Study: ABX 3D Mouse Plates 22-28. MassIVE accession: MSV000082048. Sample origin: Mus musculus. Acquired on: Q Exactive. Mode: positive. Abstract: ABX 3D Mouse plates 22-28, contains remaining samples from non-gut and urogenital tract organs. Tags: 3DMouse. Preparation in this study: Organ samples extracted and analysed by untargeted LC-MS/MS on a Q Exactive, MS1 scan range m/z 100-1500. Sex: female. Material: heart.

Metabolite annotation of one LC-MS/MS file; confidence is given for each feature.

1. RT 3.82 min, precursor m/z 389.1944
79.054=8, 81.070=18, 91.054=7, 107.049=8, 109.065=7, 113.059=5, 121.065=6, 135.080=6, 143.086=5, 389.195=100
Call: Best ion formula, uncertain: C22H29O6+.
Assigned peaks: 79.054 C6H7+; 81.070 C6H9+; 91.054 C7H7+; 107.049 C7H7O+; 109.065 C7H9O+; 113.059 C6H9O2+; 121.065 C8H9O+; 135.080 C9H11O+; 143.086 C11H11+; 389.195 C22H29O6+ (precursor)

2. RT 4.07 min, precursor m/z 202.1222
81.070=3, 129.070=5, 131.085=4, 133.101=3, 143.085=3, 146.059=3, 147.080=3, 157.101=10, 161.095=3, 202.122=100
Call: Ion formula C13H16NO+; adduct and structure open.
Assigned peaks: 81.070 C6H9+ loss of C7H7NO; 129.070 C10H9+ loss of C3H7NO; 131.085 C10H11+ loss of C3H5NO; 133.101 C10H13+ loss of C3H3NO; 143.085 C11H11+ loss of C2H5NO; 146.059 C9H8NO+ loss of C4H8; 147.080 C10H11O+ loss of C3H5N; 157.101 C12H13+ loss of CH3NO; 161.095 C11H13O+ loss of C2H3N; 202.122 C13H16NO+ (precursor)

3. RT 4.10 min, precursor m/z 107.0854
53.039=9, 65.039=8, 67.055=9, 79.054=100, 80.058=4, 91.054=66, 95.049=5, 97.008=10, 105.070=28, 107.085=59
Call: Ion formula C8H11+; adduct and structure open.
Assigned peaks: 53.039 C4H5+ loss of C4H6; 65.039 C5H5+ loss of C3H6; 67.055 C5H7+ loss of C3H4; 79.054 C6H7+ loss of C2H4; 91.054 C7H7+ loss of CH4; 107.085 C8H11+ (precursor)

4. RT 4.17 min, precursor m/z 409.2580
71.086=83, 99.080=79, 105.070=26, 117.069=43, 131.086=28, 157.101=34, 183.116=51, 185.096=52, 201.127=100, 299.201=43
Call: Ion formula C23H37O6+; adduct and structure open. Class: Fatty Acyls.
Assigned peaks: 71.086 C5H11+; 99.080 C6H11O+; 105.070 C8H9+; 117.069 C9H9+; 131.086 C10H11+; 157.101 C12H13+; 183.116 C14H15+; 185.096 C13H13O+; 201.127 C14H17O+; 299.201 C20H27O2+ loss of C3H10O4

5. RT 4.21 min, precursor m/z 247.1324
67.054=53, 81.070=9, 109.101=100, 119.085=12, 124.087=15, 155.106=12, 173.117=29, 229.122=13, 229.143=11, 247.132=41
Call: Ion formula C15H19O3+; adduct and structure open.
Assigned peaks: 67.054 C5H7+ loss of C10H12O3; 81.070 C6H9+ loss of C9H10O3; 109.101 C8H13+ loss of C7H6O3; 119.085 C9H11+ loss of C6H8O3; 155.106 C9H15O2+ loss of C6H4O; 229.122 C15H17O2+ loss of H2O; 247.132 C15H19O3+ (precursor)

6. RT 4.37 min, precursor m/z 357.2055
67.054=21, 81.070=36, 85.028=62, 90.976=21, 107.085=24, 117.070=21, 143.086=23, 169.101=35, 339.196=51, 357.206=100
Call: Ion formula C22H29O4+; adduct and structure open.
Assigned peaks: 67.054 C5H7+; 81.070 C6H9+; 85.028 C4H5O2+; 107.085 C8H11+; 117.070 C9H9+; 143.086 C11H11+; 169.101 C13H13+ loss of C9H16O4; 339.196 C22H27O3+ loss of H2O; 357.206 C22H29O4+ (precursor)

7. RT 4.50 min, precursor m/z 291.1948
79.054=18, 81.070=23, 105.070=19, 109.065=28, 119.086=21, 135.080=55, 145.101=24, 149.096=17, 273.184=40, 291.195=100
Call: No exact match. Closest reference: FA 18:3;O2 ([M+H-H2O]+ 293.2111), shifted by -2.0157 (-H2). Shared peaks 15, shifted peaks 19. Ion formula C18H27O3+. The formula is firmer than the structure.
Assigned peaks: 79.054 C6H7+; 81.070 C6H9+; 105.070 C8H9+ loss of C10H18O3; 109.065 C7H9O+ loss of C11H18O2; 119.086 C9H11+ loss of C9H16O3; 135.080 C9H11O+ loss of C9H16O2; 145.101 C11H13+ loss of C7H14O3; 149.096 C10H13O+ loss of C8H14O2; 273.184 C18H25O2+ loss of H2O; 291.195 C18H27O3+ (precursor)

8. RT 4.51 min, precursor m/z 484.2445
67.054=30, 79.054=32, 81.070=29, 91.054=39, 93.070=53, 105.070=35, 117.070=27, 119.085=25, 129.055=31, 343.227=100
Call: Level 3: related to LPE 22:6, with -C3H6 (-42.0470 Da). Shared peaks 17, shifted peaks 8. That gives C24H38NO7P ([M+H]+). The scaffold is a hypothesis.
Assigned peaks: 67.054 C5H7+; 79.054 C6H7+; 81.070 C6H9+; 91.054 C7H7+; 93.070 C7H9+; 105.070 C8H9+; 117.070 C9H9+; 119.085 C9H11+; 129.055 C6H9O3+; 343.227 C22H31O3+ loss of C2H8NO4P

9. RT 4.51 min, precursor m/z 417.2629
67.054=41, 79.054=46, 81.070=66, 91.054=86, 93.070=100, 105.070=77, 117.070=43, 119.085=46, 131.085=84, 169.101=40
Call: Ion formula C25H37O5+; adduct and structure open.
Assigned peaks: 67.054 C5H7+; 79.054 C6H7+; 81.070 C6H9+; 91.054 C7H7+; 93.070 C7H9+; 105.070 C8H9+; 117.070 C9H9+; 119.085 C9H11+; 131.085 C10H11+; 169.101 C13H13+

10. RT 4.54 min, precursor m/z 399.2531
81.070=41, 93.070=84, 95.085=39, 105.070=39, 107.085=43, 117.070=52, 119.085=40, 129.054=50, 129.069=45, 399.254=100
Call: Precursor ion composition C25H35O4+; no structure assigned.
Assigned peaks: 81.070 C6H9+; 93.070 C7H9+; 95.085 C7H11+; 105.070 C8H9+; 107.085 C8H11+; 117.070 C9H9+; 119.085 C9H11+; 129.054 C6H9O3+; 129.069 C10H9+; 399.254 C25H35O4+ (precursor)

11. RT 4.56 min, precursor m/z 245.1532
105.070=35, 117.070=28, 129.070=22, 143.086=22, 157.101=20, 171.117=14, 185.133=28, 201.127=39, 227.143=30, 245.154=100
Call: Ion formula C16H21O2+; adduct and structure open.
Assigned peaks: 105.070 C8H9+ loss of C8H12O2; 117.070 C9H9+ loss of C7H12O2; 129.070 C10H9+ loss of C6H12O2; 143.086 C11H11+ loss of C5H10O2; 157.101 C12H13+ loss of C4H8O2; 171.117 C13H15+ loss of C3H6O2; 185.133 C14H17+ loss of C2H4O2; 201.127 C14H17O+ loss of C2H4O; 227.143 C16H19O+ loss of H2O; 245.154 C16H21O2+ (precursor)

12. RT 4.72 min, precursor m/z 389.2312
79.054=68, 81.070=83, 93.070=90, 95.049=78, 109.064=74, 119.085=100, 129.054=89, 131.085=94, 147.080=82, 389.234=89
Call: Ion formula C23H33O5+; adduct and structure open.
Assigned peaks: 79.054 C6H7+; 81.070 C6H9+; 93.070 C7H9+; 95.049 C6H7O+; 109.064 C7H9O+; 119.085 C9H11+; 129.054 C6H9O3+; 131.085 C10H11+; 147.080 C10H11O+; 389.234 C23H33O5+ (precursor)

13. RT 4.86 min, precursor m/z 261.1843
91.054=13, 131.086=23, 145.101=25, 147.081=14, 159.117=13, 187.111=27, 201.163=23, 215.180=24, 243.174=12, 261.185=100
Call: Ion formula C17H25O2+; adduct and structure open.
Assigned peaks: 91.054 C7H7+ loss of C10H18O2; 131.086 C10H11+ loss of C7H14O2; 145.101 C11H13+ loss of C6H12O2; 147.081 C10H11O+ loss of C7H14O; 159.117 C12H15+ loss of C5H10O2; 187.111 C13H15O+ loss of C4H10O; 201.163 C15H21+ loss of C2H4O2; 215.180 C16H23+ loss of CH2O2; 243.174 C17H23O+ loss of H2O; 261.185 C17H25O2+ (precursor)

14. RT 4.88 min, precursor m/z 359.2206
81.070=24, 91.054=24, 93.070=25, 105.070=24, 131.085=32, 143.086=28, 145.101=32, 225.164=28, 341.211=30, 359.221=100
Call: C22H30O4, [M+H]+: Canrenoic acid or an isomer (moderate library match). CC12CCC(=O)C=C1C=CC1C2CCC2(C)C1CCC2(O)CCC(=O)O. Class: Lipids and lipid-like molecules / Steroids and steroid derivatives.
Assigned peaks: 81.070 C6H9+; 91.054 C7H7+; 93.070 C7H9+; 105.070 C8H9+; 131.085 C10H11+; 143.086 C11H11+; 145.101 C11H13+; 341.211 C22H29O3+ loss of H2O; 359.221 C22H31O4+ (precursor)

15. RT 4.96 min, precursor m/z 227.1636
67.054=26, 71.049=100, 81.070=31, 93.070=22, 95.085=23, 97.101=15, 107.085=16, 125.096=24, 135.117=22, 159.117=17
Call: Ion C13H23O3+, likely [M+H]+ of C13H22O3; structure open.
Assigned peaks: 67.054 C5H7+ loss of C8H16O3; 71.049 C4H7O+ loss of C9H16O2; 81.070 C6H9+ loss of C7H14O3; 93.070 C7H9+ loss of C6H14O3; 95.085 C7H11+ loss of C6H12O3; 97.101 C7H13+ loss of C6H10O3; 107.085 C8H11+ loss of C5H12O3; 125.096 C8H13O+ loss of C5H10O2; 135.117 C10H15+ loss of C3H8O3; 159.117 C12H15+ loss of CH8O3

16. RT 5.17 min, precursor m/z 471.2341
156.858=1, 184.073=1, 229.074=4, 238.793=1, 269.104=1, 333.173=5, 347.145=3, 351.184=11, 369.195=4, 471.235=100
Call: No annotation.

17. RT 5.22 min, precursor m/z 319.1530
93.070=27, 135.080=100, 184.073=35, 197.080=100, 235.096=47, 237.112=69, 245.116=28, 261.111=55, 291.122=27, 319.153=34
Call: Formula C18H22O5 ([M+H]+), rings plus double bonds: 8. No structure assigned.
Assigned peaks: 93.070 C7H9+; 135.080 C9H11O+ loss of C9H12O4; 184.073 C9H12O4+•; 197.080 C10H13O4+ loss of C8H10O; 235.096 C13H15O4+ loss of C5H8O; 237.112 C13H17O4+ loss of C5H6O; 245.116 C15H17O3+ loss of C3H6O2; 261.111 C15H17O4+ loss of C3H6O; 291.122 C16H19O5+ loss of C2H4; 319.153 C18H23O5+ (precursor)

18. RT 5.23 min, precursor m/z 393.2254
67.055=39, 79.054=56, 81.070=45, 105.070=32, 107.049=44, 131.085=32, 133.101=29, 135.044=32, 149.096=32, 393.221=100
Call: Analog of Enmein, 13-deoxy-19-hydroxy-, (19R)- (C=C1C(=O)C23C(=O)OC4CCC(C)(C)C5C(O)OCC45C2CCC1C3O); mass difference +30.0470, +C2H6. 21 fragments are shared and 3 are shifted. That gives C22H32O6 ([M+H]+). The formula is firmer than the structure.
Assigned peaks: 67.055 C5H7+; 79.054 C6H7+; 81.070 C6H9+; 105.070 C8H9+; 107.049 C7H7O+; 131.085 C10H11+; 133.101 C10H13+; 135.044 C8H7O2+

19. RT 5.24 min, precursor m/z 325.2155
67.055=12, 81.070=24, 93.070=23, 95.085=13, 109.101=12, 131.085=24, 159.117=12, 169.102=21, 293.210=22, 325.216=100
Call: Ion formula C22H29O2+; adduct and structure open.
Assigned peaks: 67.055 C5H7+; 81.070 C6H9+; 93.070 C7H9+; 95.085 C7H11+; 109.101 C8H13+; 131.085 C10H11+ loss of C12H18O2; 159.117 C12H15+ loss of C10H14O2; 169.102 C13H13+ loss of C9H16O2; 325.216 C22H29O2+ (precursor)

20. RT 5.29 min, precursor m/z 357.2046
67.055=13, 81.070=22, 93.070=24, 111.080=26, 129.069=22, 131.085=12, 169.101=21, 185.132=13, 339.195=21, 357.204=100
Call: Ion formula C22H29O4+; adduct and structure open.
Chance of each structure for C22H30O5 [M+H-H2O]+: Cicaprost, CCC#CCC(C)C(O)C#CC1C(O)CC2CC(=CCOCC(=O)O)CC21 (0.30); not listed (0.70)
Assigned peaks: 67.055 C5H7+; 81.070 C6H9+; 93.070 C7H9+; 111.080 C7H11O+; 129.069 C10H9+; 131.085 C10H11+; 169.101 C13H13+ loss of C9H16O4; 185.132 C14H17+ loss of C8H12O4; 339.195 C22H27O3+ loss of H2O; 357.204 C22H29O4+ (precursor)

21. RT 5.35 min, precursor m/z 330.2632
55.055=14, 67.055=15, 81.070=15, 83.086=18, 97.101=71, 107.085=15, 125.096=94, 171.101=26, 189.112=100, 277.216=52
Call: Ion formula C18H36NO4+; adduct and structure open. Class: Fatty Acyls.
Assigned peaks: 55.055 C4H7+; 67.055 C5H7+; 81.070 C6H9+; 83.086 C6H11+; 97.101 C7H13+; 107.085 C8H11+; 125.096 C8H13O+; 171.101 C9H15O3+ loss of C9H21NO; 189.112 C9H17O4+ loss of C9H19N; 277.216 C18H29O2+ loss of 2 H2O + NH3

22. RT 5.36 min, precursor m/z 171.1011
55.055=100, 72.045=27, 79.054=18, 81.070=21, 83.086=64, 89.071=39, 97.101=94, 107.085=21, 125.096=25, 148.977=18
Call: Ion formula C9H15O3+; adduct and structure open. Class: Lactones. May be an in-source fragment of 21.
Assigned peaks: 55.055 C4H7+ loss of C5H8O3; 79.054 C6H7+ loss of C3H8O3; 81.070 C6H9+ loss of C3H6O3; 83.086 C6H11+ loss of C3H4O3; 97.101 C7H13+ loss of C2H2O3; 107.085 C8H11+ loss of CH2O2 + H2O; 125.096 C8H13O+ loss of CH2O2

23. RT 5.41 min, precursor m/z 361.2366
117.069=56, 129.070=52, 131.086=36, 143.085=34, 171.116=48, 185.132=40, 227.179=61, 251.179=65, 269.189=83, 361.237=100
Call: Ion formula C22H33O4+; adduct and structure open.
Assigned peaks: 117.069 C9H9+; 129.070 C10H9+; 131.086 C10H11+; 143.085 C11H11+; 171.116 C13H15+ loss of C9H18O4; 185.132 C14H17+ loss of C8H16O4; 227.179 C17H23+ loss of C5H10O4; 251.179 C19H23+ loss of C3H10O4; 269.189 C19H25O+ loss of C3H8O3; 361.237 C22H33O4+ (precursor)

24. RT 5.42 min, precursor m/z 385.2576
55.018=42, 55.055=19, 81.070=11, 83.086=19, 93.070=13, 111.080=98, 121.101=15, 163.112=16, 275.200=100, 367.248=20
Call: Ion C21H37O6+, likely [M+H]+ of C21H36O6; structure open.
Assigned peaks: 55.018 C3H3O+; 55.055 C4H7+; 81.070 C6H9+; 83.086 C6H11+; 93.070 C7H9+; 111.080 C7H11O+; 121.101 C9H13+; 163.112 C11H15O+; 275.200 C18H27O2+ loss of C3H10O4; 367.248 C21H35O5+ loss of H2O

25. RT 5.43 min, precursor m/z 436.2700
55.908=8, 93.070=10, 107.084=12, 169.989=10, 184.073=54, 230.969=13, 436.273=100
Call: No annotation.

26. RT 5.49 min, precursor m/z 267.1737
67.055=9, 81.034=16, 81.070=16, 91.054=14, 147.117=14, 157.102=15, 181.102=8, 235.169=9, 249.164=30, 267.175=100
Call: Ion formula C19H23O+; adduct and structure open.
Assigned peaks: 67.055 C5H7+; 81.034 C5H5O+ loss of C14H18; 81.070 C6H9+ loss of C13H14O; 91.054 C7H7+ loss of C12H16O; 147.117 C11H15+ loss of C8H8O; 157.102 C12H13+ loss of C7H10O; 181.102 C14H13+ loss of C5H10O; 249.164 C19H21+ loss of H2O; 267.175 C19H23O+ (precursor)

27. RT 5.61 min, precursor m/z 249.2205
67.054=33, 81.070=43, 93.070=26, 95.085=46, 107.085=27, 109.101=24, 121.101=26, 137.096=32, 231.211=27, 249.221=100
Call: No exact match. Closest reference: FA 16:1 ([M+H-H2O]+ 237.2213), shifted by +12.0000 (+C). (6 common, 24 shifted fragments) That gives C17H29O+. The scaffold is a hypothesis.
Assigned peaks: 67.054 C5H7+ loss of C12H22O; 81.070 C6H9+ loss of C11H20O; 93.070 C7H9+ loss of C10H20O; 95.085 C7H11+ loss of C10H18O; 107.085 C8H11+ loss of C9H18O; 109.101 C8H13+ loss of C9H16O; 121.101 C9H13+ loss of C8H16O; 137.096 C9H13O+ loss of C8H16; 231.211 C17H27+ loss of H2O; 249.221 C17H29O+ (precursor)

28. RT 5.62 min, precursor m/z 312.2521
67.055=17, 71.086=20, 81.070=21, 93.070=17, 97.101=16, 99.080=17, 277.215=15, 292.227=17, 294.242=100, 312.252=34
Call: Ion C18H34NO3+, likely [M+H]+ of C18H33NO3; structure open.
Assigned peaks: 67.055 C5H7+; 71.086 C5H11+; 81.070 C6H9+; 93.070 C7H9+; 97.101 C7H13+; 99.080 C6H11O+; 277.215 C18H29O2+ loss of H2O + NH3; 294.242 C18H32NO2+ loss of H2O; 312.252 C18H34NO3+ (precursor)

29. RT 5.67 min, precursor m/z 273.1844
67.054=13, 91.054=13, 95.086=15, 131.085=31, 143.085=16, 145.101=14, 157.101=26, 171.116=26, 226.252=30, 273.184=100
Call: Ion formula C18H25O2+; adduct and structure open.
Assigned peaks: 67.054 C5H7+; 91.054 C7H7+ loss of C11H18O2; 95.086 C7H11+ loss of C11H14O2; 131.085 C10H11+ loss of C8H14O2; 143.085 C11H11+ loss of C7H14O2; 145.101 C11H13+ loss of C7H12O2; 157.101 C12H13+ loss of C6H12O2; 171.116 C13H15+ loss of C5H10O2; 273.184 C18H25O2+ (precursor)

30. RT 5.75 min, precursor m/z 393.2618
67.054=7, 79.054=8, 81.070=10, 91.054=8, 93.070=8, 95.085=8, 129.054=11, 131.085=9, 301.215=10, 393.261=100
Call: Ion formula C23H37O5+; adduct and structure open.
Assigned peaks: 67.054 C5H7+; 79.054 C6H7+; 81.070 C6H9+; 91.054 C7H7+; 93.070 C7H9+; 95.085 C7H11+; 129.054 C6H9O3+; 131.085 C10H11+; 301.215 C20H29O2+ loss of C3H8O3; 393.261 C23H37O5+ (precursor)

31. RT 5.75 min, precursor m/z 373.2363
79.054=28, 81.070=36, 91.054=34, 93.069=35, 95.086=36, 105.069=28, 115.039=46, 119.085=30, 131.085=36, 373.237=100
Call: Ion formula C23H33O4+; adduct and structure open.
Assigned peaks: 79.054 C6H7+; 81.070 C6H9+; 91.054 C7H7+; 93.069 C7H9+; 95.086 C7H11+; 105.069 C8H9+; 115.039 C5H7O3+; 119.085 C9H11+; 131.085 C10H11+; 373.237 C23H33O4+ (precursor)

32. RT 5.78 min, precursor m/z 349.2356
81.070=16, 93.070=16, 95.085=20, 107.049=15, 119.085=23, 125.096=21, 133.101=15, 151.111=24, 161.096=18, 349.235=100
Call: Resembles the [M+H-H2O]+ spectrum of FA 18:3;O2 (m/z 293.2111); the precursor differs by +C3H4O. (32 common, 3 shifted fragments) Ion formula C21H33O4+. Treat the relationship as a lead only.
Assigned peaks: 81.070 C6H9+; 93.070 C7H9+; 95.085 C7H11+; 107.049 C7H7O+; 119.085 C9H11+; 125.096 C8H13O+; 133.101 C10H13+; 151.111 C10H15O+ loss of C11H18O3; 161.096 C11H13O+ loss of C10H20O3; 349.235 C21H33O4+ (precursor)

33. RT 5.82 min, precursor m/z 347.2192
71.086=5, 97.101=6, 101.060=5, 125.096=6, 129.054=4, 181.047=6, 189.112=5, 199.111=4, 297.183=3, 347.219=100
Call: Ion formula C19H32NaO4+; adduct and structure open. This ion alone may not settle the call.
Assigned peaks: 71.086 C5H11+; 97.101 C7H13+; 101.060 C5H9O2+; 125.096 C8H13O+; 129.054 C6H9O3+; 181.047 C7H10NaO4+ loss of C12H22; 189.112 C9H17O4+ loss of C10H15Na; 347.219 C19H32NaO4+ (precursor)

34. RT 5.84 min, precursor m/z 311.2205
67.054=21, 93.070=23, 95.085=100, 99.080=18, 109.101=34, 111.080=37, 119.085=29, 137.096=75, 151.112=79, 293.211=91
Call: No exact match. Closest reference: FA 18:1;O2 ([M+H-H2O]+ 297.2424), shifted by +13.9793 (+O -H2). 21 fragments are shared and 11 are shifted. That gives C18H31O4+. The formula is firmer than the structure.
Assigned peaks: 67.054 C5H7+; 93.070 C7H9+; 95.085 C7H11+; 99.080 C6H11O+; 109.101 C8H13+; 111.080 C7H11O+; 119.085 C9H11+ loss of C9H20O4; 137.096 C9H13O+ loss of C9H18O3; 151.112 C10H15O+ loss of C8H16O3; 293.211 C18H29O3+ loss of H2O

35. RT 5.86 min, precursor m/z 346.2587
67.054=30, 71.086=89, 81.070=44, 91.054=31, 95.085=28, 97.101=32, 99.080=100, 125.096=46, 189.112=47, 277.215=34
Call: Ion formula C18H36NO5+; adduct and structure open.
Assigned peaks: 67.054 C5H7+; 71.086 C5H11+; 81.070 C6H9+; 91.054 C7H7+; 95.085 C7H11+; 97.101 C7H13+; 99.080 C6H11O+; 125.096 C8H13O+; 189.112 C9H17O4+ loss of C9H19NO

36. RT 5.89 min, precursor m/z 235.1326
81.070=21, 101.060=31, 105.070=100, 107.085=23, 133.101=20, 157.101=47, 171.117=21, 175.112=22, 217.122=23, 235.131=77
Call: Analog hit: 12,15-dihydroxy-7-methyl-8-oxabicyclo[11.3.0]hexadeca-2,10-dien-9-one | CC1CCCC=CC2CC(O)CC2C(O)C=CC(=O)O1 | [M+H-H2O]+ | delta -28.0313 | -C2H4. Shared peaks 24, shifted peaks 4. Ion formula C14H19O3+. Treat the relationship as a lead only.
Assigned peaks: 81.070 C6H9+ loss of C8H10O3; 105.070 C8H9+ loss of C6H10O3; 107.085 C8H11+ loss of C6H8O3; 133.101 C10H13+ loss of C4H6O3; 157.101 C12H13+ loss of C2H6O3; 171.117 C13H15+ loss of CH2O2 + H2O; 217.122 C14H17O2+ loss of H2O; 235.131 C14H19O3+ (precursor)

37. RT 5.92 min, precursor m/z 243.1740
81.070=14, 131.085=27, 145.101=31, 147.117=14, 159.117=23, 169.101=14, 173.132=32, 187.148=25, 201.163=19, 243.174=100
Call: Ion formula C17H23O+; adduct and structure open.
Assigned peaks: 81.070 C6H9+ loss of C11H14O; 131.085 C10H11+ loss of C7H12O; 145.101 C11H13+ loss of C6H10O; 147.117 C11H15+ loss of C6H8O; 159.117 C12H15+ loss of C5H8O; 169.101 C13H13+ loss of C4H10O; 173.132 C13H17+ loss of C4H6O; 187.148 C14H19+ loss of C3H4O; 201.163 C15H21+ loss of C2H2O; 243.174 C17H23O+ (precursor)

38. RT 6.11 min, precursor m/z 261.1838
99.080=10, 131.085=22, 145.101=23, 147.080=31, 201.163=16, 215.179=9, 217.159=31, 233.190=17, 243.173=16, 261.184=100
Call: Ion formula C17H25O2+; adduct and structure open.
Assigned peaks: 99.080 C6H11O+ loss of C11H14O; 131.085 C10H11+ loss of C7H14O2; 145.101 C11H13+ loss of C6H12O2; 147.080 C10H11O+ loss of C7H14O; 201.163 C15H21+ loss of C2H4O2; 215.179 C16H23+ loss of CH2O2; 217.159 C15H21O+ loss of C2H4O; 233.190 C16H25O+ loss of CO; 261.184 C17H25O2+ (precursor)
